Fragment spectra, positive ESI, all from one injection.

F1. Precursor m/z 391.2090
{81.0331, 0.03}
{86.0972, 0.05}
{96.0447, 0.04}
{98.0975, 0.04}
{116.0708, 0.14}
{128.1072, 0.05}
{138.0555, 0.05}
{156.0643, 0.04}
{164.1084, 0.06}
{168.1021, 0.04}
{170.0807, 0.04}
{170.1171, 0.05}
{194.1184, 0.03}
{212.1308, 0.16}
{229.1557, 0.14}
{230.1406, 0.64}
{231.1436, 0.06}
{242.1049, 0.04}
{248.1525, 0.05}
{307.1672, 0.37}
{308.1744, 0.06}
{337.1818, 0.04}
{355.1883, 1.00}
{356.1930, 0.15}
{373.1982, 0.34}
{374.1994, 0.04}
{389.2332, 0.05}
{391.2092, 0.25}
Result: C17H31N2O8+; most likely C17H30N2O8 as [M+H]+. No structure assigned. Class: Carboxylic acids and derivatives. Estimated probability 0.91. RT = 2.6 min.
Structure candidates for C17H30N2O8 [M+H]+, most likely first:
  CC(C)CC(NCC(=O)C(O)C(O)C(O)CO)C(=O)N1CCCC1C(=O)O (in silico) (0.17)
  CCC(C)C(NCC(=O)C(O)C(O)C(O)CO)C(=O)N1CCCC1C(=O)O (in silico) (0.03)
  other (0.80)
Annotated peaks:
  86.0972 C5H12N+
  116.0708 C5H10NO2+
  128.1072 C7H14NO+
  138.0555 C7H8NO2+
  164.1084 C10H14NO+
  168.1021 C9H14NO2+
  212.1308 C11H18NO3+
  229.1557 C11H21N2O3+
  230.1406 C11H20NO4+
  248.1525 C11H22NO5+
  307.1672 C16H23N2O4+ (CH8O4 lost)
  355.1883 C17H27N2O6+ (2 H2O lost)
  373.1982 C17H29N2O7+ (H2O lost)
  391.2092 C17H31N2O8+ (precursor)

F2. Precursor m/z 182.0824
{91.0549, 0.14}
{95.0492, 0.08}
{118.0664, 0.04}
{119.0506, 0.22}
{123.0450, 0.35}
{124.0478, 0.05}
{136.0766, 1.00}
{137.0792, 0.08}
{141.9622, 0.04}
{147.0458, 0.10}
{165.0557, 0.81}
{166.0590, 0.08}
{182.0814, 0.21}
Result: The ion is C9H12NO3+. Estimated probability 1.00. RT = 0.5 min.
Annotated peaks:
  91.0549 C7H7+ (C2H5NO3 lost)
  95.0492 C6H7O+ (C3H5NO2 lost)
  119.0506 C8H7O+ (CH5NO2 lost)
  123.0450 C7H7O2+ (C2H5NO lost)
  136.0766 C8H10NO+ (CH2O2 lost)
  147.0458 C9H7O2+ (H2O + NH3 lost)
  165.0557 C9H9O3+ (NH3 lost)
  182.0814 C9H12NO3+ (precursor)

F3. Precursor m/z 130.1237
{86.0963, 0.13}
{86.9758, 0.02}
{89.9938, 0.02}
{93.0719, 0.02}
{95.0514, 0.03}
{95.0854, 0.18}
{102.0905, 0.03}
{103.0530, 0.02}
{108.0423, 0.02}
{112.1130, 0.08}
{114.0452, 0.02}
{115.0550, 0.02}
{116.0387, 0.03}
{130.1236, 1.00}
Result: C7H16NO+; most likely C7H15NO as [M+H]+. No structure assigned. Estimated probability 0.93. RT = 2.5 min.
Structure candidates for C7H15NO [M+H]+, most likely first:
  4-amino-2,3-dimethylcyclopentan-1-ol, CC1C(N)CC(O)C1C (0.08)
  OCCN1CCCCC1 (0.08)
  4-amino-3,4-dimethylpent-1-en-3-ol, C=CC(C)(O)C(C)(C)N (0.04)
  other (0.80)
Annotated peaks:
  86.0963 C5H12N+ (C2H4O lost)
  95.0854 C7H11+ (H2O + NH3 lost)
  112.1130 C7H14N+ (H2O lost)
  130.1236 C7H16NO+ (precursor)

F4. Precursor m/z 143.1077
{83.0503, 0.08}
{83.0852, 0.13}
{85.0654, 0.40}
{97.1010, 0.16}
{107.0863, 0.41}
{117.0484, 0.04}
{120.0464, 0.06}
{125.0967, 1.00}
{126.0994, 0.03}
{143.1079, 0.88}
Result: C8H15O2+; most likely C8H14O2 as [M+H]+. No structure assigned. Estimated probability 0.79. RT = 2.6 min.
Annotated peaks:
  83.0503 C5H7O+ (C3H8O lost)
  83.0852 C6H11+ (C2H4O2 lost)
  85.0654 C5H9O+ (C3H6O lost)
  97.1010 C7H13+ (CH2O2 lost)
  107.0863 C8H11+ (2 H2O lost)
  125.0967 C8H13O+ (H2O lost)
  143.1079 C8H15O2+ (precursor)

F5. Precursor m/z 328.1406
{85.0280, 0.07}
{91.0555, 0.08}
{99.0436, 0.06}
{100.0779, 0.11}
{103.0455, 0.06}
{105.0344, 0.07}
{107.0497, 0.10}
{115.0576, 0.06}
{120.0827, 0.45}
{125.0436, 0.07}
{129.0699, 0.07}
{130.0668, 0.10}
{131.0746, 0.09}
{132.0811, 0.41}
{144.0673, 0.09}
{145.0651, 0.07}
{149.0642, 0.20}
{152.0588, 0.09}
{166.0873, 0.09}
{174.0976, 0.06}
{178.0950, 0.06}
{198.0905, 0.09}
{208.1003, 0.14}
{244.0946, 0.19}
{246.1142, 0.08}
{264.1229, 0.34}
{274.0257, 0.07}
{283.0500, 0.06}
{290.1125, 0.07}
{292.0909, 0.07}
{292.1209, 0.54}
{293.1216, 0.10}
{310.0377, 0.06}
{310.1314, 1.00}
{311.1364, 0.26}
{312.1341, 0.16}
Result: C15H22NO7+; most likely C15H21NO7 as [M+H]+. No structure assigned. Class: Carboxylic acids and derivatives. Estimated probability 0.99. RT = 1.2 min.
Structure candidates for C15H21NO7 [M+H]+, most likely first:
  O=CC(NC(Cc1ccccc1)C(=O)O)C(O)C(O)C(O)CO (0.25)
  other (0.75)
Annotated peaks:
  85.0280 C4H5O2+
  91.0555 C7H7+
  99.0436 C5H7O2+
  105.0344 C7H5O+
  107.0497 C7H7O+
  129.0699 C10H9+
  130.0668 C9H8N+
  132.0811 C9H10N+
  144.0673 C6H10NO3+
  145.0651 C10H9O+
  166.0873 C9H12NO2+
  244.0946 C11H16O6+•
  246.1142 C14H16NO3+ (CH6O4 lost)
  292.1209 C15H18NO5+ (2 H2O lost)
  310.1314 C15H20NO6+ (H2O lost)

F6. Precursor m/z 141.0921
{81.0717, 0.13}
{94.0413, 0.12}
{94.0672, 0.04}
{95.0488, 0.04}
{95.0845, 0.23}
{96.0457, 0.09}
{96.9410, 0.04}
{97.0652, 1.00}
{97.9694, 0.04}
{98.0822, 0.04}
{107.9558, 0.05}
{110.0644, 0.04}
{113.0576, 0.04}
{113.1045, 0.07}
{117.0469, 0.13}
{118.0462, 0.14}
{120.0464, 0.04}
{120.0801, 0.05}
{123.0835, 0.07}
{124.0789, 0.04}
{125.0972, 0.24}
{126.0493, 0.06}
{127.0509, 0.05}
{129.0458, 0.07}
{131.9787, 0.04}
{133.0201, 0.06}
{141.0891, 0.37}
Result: The ion is C8H13O2+. Estimated probability 0.98. RT = 2.7 min.
Annotated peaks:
  94.0413 C6H6O+•
  97.0652 C6H9O+ (C2H4O lost)

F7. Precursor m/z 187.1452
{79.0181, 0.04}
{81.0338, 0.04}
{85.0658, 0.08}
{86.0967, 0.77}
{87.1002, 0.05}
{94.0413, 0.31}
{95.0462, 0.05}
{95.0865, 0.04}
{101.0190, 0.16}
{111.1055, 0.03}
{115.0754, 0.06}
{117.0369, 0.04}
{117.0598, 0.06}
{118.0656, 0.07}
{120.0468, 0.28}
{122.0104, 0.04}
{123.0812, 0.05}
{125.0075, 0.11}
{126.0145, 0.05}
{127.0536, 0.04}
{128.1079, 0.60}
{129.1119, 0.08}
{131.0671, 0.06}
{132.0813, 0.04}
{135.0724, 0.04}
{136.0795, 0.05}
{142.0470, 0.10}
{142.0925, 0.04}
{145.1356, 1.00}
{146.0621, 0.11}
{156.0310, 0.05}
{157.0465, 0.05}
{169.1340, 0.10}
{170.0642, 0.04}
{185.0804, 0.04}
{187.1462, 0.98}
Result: C9H19N2O2+; most likely C9H18N2O2 as [M+H]+. No structure assigned. Estimated probability 0.90. RT = 2.6 min.
Structure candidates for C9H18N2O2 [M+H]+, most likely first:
  N-(5-acetamidopentyl)acetamide, CC(=O)NCCCCCNC(C)=O (0.21)
  other (0.79)
Annotated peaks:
  85.0658 C5H9O+
  86.0967 C5H12N+
  94.0413 C6H6O+•
  95.0865 C7H11+ (C2H8N2O2 lost)
  115.0754 C6H11O2+ (C3H8N2 lost)
  123.0812 C8H11O+ (CH8N2O lost)
  128.1079 C7H14NO+ (C2H5NO lost)
  145.1356 C7H17N2O+ (C2H2O lost)
  169.1340 C9H17N2O+ (H2O lost)
  187.1462 C9H19N2O2+ (precursor)

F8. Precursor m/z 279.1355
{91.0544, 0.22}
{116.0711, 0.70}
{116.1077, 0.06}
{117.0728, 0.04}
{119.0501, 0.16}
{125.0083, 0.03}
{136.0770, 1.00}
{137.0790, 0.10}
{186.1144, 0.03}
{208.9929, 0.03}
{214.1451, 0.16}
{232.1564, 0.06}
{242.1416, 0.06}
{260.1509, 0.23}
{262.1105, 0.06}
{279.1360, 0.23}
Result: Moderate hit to tyrosyl-proline, NC(Cc1ccc(O)cc1)C(=O)N1CCCC1C(=O)O; C14H18N2O4 as [M+H]+. The formula is firmer than the structure. RT = 2.5 min.
Annotated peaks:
  91.0544 C7H7+
  116.0711 C5H10NO2+
  119.0501 C8H7O+
  136.0770 C8H10NO+
  262.1105 C14H16NO4+ (NH3 lost)
  279.1360 C14H19N2O4+ (precursor)

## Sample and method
Sample origin: Homo sapiens
MS platform: maXis
Recent antibiotic use: <1 week
Extract: ethanol extraction
Material: stool
Clinical group: rotavirus vaccine non-responder
Project: CMI - UVA Fecal Metabolomics 10.11.2018
Tags: CMI, GNPS, Fecal, Metabolomics
